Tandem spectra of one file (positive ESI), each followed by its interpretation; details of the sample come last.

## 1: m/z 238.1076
major (>15%) | 192.102 [C11H14NO2+ (loss of CH2O2)]	105.034 [C7H5O+]	132.081 [C9H10N+]	163.076 [C10H11O2+ (loss of C2H5NO2)]	149.060 [C9H9O2+ (loss of C3H7NO2)]	59.050 [C3H7O+]
minor (<15%) | 221.129	193.106	238.108 [C12H16NO4+ (precursor)]	193.134	133.085	89.060 [C4H9O2+]	101.060 [C5H9O2+]	135.081	87.044	178.087	105.070	131.049
Interpretation: C12H16NO4+; most likely C12H15NO4 as [M+H]+. No structure assigned. Class: Carboxylic acids and derivatives. (p = 0.98). Observed at 55 s.

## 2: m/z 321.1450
major (>15%) | 303.134 [C16H19N2O4+ (loss of H2O)]	234.113 [C13H16NO3+ (loss of C3H5NO2)]	177.055 [C10H9O3+]	144.081 [C10H10N+]	72.081 [C4H10N+]	162.055 [C9H8NO2+]	84.081 [C5H10N+]	321.144 [C16H21N2O5+ (precursor)]	304.138	130.065 [C9H8N+]	129.102 [C6H13N2O+]	190.050 [C10H8NO3+]	132.081 [C9H10N+]	146.060 [C9H8NO+]	171.092 [C11H11N2+]	114.055 [C5H8NO2+]
minor (<15%) | 162.076 [C6H12NO4+]	84.045 [C4H6NO+]
Interpretation: C16H21N2O5+; most likely C16H20N2O5 as [M+H]+. No structure assigned. (p = 0.81). Observed at 54 s.

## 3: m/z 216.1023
major (>15%) | 121.065 [C8H9O+ (loss of C5H5NO)]	96.045 [C5H6NO+]	198.076	216.102 [C13H14NO2+ (precursor)]
minor (<15%) | 70.066 [C4H8N+]	122.068	173.081	155.071	170.081	101.023	111.044	93.070	116.071	199.080	72.081	135.081	153.091	84.081
Interpretation: Ion formula C13H14NO2+; adduct and structure open. (p = 1.00). Observed at 51 s.

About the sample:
Sample origin: Mus musculus
Acquired on: Q Exactive
Method: C18 positive mode DDA Q Exactive
Material: feces
Project: Maternal Infant Mouse Antibiotics
Tags: antibiotics, milk
